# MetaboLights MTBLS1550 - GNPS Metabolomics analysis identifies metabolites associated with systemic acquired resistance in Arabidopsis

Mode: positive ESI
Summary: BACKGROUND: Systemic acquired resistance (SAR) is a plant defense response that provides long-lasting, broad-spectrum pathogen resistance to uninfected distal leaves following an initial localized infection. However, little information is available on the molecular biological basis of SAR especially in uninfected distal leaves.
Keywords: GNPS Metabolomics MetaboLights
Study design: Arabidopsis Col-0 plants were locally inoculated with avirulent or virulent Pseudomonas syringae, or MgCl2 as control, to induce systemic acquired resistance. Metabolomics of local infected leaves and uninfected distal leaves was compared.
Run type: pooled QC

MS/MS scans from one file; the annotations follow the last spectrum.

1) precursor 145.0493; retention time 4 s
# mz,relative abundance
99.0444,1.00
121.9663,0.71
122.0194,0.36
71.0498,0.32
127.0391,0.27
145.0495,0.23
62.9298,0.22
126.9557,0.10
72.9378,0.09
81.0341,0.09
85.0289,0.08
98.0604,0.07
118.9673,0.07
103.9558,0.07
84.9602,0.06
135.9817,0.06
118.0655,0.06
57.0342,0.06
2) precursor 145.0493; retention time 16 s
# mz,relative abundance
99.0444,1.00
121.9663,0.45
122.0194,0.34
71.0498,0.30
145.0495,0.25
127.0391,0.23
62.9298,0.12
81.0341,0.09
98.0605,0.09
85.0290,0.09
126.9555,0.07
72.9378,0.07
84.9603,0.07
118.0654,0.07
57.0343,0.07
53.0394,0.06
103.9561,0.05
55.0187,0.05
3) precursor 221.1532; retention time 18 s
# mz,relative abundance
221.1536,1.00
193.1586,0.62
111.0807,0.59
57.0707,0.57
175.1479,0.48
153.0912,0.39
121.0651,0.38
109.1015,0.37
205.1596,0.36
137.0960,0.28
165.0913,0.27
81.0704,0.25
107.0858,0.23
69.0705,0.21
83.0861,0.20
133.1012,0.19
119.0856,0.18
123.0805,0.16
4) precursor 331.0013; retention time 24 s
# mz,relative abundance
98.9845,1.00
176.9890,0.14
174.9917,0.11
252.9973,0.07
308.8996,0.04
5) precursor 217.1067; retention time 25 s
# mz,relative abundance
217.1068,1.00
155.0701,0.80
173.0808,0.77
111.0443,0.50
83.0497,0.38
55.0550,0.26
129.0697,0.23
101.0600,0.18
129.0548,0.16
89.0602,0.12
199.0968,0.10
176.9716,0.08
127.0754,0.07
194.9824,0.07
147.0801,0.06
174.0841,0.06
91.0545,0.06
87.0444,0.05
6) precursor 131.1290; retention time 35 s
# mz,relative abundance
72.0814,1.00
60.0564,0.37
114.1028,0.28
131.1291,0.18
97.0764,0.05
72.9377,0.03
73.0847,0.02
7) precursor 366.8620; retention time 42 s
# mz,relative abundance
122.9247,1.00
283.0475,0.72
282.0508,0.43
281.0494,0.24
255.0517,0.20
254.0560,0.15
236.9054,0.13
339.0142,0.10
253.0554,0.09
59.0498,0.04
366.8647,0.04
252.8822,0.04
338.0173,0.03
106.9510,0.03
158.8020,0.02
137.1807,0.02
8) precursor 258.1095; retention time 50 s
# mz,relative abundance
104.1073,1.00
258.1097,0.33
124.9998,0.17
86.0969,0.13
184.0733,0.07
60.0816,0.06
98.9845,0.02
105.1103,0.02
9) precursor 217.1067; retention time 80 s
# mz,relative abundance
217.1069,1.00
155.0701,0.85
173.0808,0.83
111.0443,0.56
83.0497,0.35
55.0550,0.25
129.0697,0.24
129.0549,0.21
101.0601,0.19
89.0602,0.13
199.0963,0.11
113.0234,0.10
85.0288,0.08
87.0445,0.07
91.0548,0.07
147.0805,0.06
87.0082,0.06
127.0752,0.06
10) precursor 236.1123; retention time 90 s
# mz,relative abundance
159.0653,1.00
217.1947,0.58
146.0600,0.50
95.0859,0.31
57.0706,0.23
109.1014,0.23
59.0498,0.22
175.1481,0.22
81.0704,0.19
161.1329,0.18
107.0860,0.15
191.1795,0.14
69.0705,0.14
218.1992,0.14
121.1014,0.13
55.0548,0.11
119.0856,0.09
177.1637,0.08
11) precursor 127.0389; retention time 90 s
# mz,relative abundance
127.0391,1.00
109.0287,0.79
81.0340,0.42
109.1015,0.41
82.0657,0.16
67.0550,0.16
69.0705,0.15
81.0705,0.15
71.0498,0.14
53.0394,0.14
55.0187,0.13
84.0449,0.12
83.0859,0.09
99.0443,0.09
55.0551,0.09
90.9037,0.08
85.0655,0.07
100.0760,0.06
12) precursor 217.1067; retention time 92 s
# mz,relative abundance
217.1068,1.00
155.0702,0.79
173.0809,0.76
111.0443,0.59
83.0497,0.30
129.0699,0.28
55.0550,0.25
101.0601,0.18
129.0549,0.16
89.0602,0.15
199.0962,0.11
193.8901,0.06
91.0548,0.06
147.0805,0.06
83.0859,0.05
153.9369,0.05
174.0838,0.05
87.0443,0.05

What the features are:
1 (145.0493): The ion is C6H9O4+.
Assigned peaks: 57.0342 C3H5O+ (C3H4O3 lost) | 71.0498 C4H7O+ (C2H2O3 lost) | 81.0341 C5H5O+ (CH2O2 + H2O lost) | 85.0289 C4H5O2+ (C2H4O2 lost) | 99.0444 C5H7O2+ (CH2O2 lost) | 127.0391 C6H7O3+ (H2O lost) | 145.0495 C6H9O4+ (precursor)
2 (145.0493): The ion is C6H9O4+.
Assigned peaks: 53.0394 C4H5+ (C2H4O4 lost) | 55.0187 C3H3O+ (C3H6O3 lost) | 57.0343 C3H5O+ (C3H4O3 lost) | 71.0498 C4H7O+ (C2H2O3 lost) | 81.0341 C5H5O+ (CH2O2 + H2O lost) | 85.0290 C4H5O2+ (C2H4O2 lost) | 99.0444 C5H7O2+ (CH2O2 lost) | 127.0391 C6H7O3+ (H2O lost) | 145.0495 C6H9O4+ (precursor)
3 (221.1532): The ion is C14H21O2+.
Assigned peaks: 57.0707 C4H9+ (C10H12O2 lost) | 69.0705 C5H9+ (C9H12O2 lost) | 81.0704 C6H9+ (C8H12O2 lost) | 83.0861 C6H11+ (C8H10O2 lost) | 107.0858 C8H11+ (C6H10O2 lost) | 109.1015 C8H13+ (C6H8O2 lost) | 111.0807 C7H11O+ (C7H10O lost) | 119.0856 C9H11+ (C5H10O2 lost) | 121.0651 C8H9O+ (C6H12O lost) | 123.0805 C8H11O+ (C6H10O lost) | 133.1012 C10H13+ (C4H8O2 lost) | 137.0960 C9H13O+ (C5H8O lost) | 153.0912 C9H13O2+ (C5H8 lost) | 165.0913 C10H13O2+ (C4H8 lost) | 175.1479 C13H19+ (CH2O2 lost) | 193.1586 C13H21O+ (CO lost) | 221.1536 C14H21O2+ (precursor)
4 (331.0013): Not annotated.
5 (217.1067): The ion is C10H17O5+.
Assigned peaks: 55.0550 C4H7+ (C6H10O5 lost) | 83.0497 C5H7O+ (C5H10O4 lost) | 87.0444 C4H7O2+ (C6H10O3 lost) | 89.0602 C4H9O2+ (C6H8O3 lost) | 91.0545 C7H7+ (C3H10O5 lost) | 101.0600 C5H9O2+ (C5H8O3 lost) | 111.0443 C6H7O2+ (C4H10O3 lost) | 127.0754 C7H11O2+ (C3H6O3 lost) | 129.0548 C6H9O3+ (C4H8O2 lost) | 155.0701 C8H11O3+ (C2H6O2 lost) | 173.0808 C8H13O4+ (C2H4O lost) | 199.0968 C10H15O4+ (H2O lost) | 217.1068 C10H17O5+ (precursor)
6 (131.1290): Best structure, with high confidence: Agmatine, N=C(N)NCCCCN (C5H14N4, [M+H]+). Class: Organonitrogen compounds.
Candidates for C5H14N4 [M+H]+, with the chance of each: Agmatine, N=C(N)NCCCCN (0.95) | none of these (0.05)
Assigned peaks: 72.0814 C4H10N+ (*CCCCN) | 114.1028 C5H12N3+ (NH3 lost) | 131.1291 C5H15N4+ (precursor)
7 (366.8620): Unassigned.
8 (258.1095): Unknown.
9 (217.1067): The ion is C10H17O5+.
Assigned peaks: 55.0550 C4H7+ (C6H10O5 lost) | 83.0497 C5H7O+ (C5H10O4 lost) | 85.0288 C4H5O2+ (C6H12O3 lost) | 87.0082 C3H3O3+ (C7H14O2 lost) | 87.0445 C4H7O2+ (C6H10O3 lost) | 89.0602 C4H9O2+ (C6H8O3 lost) | 91.0548 C7H7+ (C3H10O5 lost) | 101.0601 C5H9O2+ (C5H8O3 lost) | 111.0443 C6H7O2+ (C4H10O3 lost) | 113.0234 C5H5O3+ (C5H12O2 lost) | 127.0752 C7H11O2+ (C3H6O3 lost) | 129.0549 C6H9O3+ (C4H8O2 lost) | 155.0701 C8H11O3+ (C2H6O2 lost) | 173.0808 C8H13O4+ (C2H4O lost) | 199.0963 C10H15O4+ (H2O lost) | 217.1069 C10H17O5+ (precursor)
10 (236.1123): The ion is C9H18NO6+.
Assigned peaks: 55.0548 C4H7+ (C5H11NO6 lost) | 57.0706 C4H9+ (C5H9NO6 lost) | 59.0498 C3H7O+ (C6H11NO5 lost) | 69.0705 C5H9+ (C4H9NO6 lost) | 81.0704 C6H9+ (C3H9NO6 lost) | 95.0859 C7H11+ (C2H7NO6 lost) | 107.0860 C8H11+ (CH7NO6 lost) | 109.1014 C8H13+ (CH5NO6 lost) | 159.0653 C7H11O4+ (C2H7NO2 lost)
11 (127.0389): The ion is C6H7O3+.
Assigned peaks: 53.0394 C4H5+ (C2H2O3 lost) | 55.0187 C3H3O+ (C3H4O2 lost) | 55.0551 C4H7+ (C2O3 lost) | 71.0498 C4H7O+ (C2O2 lost) | 81.0340 C5H5O+ (CH2O2 lost) | 99.0443 C5H7O2+ (CO lost) | 109.0287 C6H5O2+ (H2O lost) | 127.0391 C6H7O3+ (precursor)
12 (217.1067): The ion is C10H17O5+.
Assigned peaks: 55.0550 C4H7+ (C6H10O5 lost) | 83.0497 C5H7O+ (C5H10O4 lost) | 83.0859 C6H11+ (C4H6O5 lost) | 87.0443 C4H7O2+ (C6H10O3 lost) | 89.0602 C4H9O2+ (C6H8O3 lost) | 91.0548 C7H7+ (C3H10O5 lost) | 101.0601 C5H9O2+ (C5H8O3 lost) | 111.0443 C6H7O2+ (C4H10O3 lost) | 129.0549 C6H9O3+ (C4H8O2 lost) | 155.0702 C8H11O3+ (C2H6O2 lost) | 173.0809 C8H13O4+ (C2H4O lost) | 199.0962 C10H15O4+ (H2O lost) | 217.1068 C10H17O5+ (precursor)
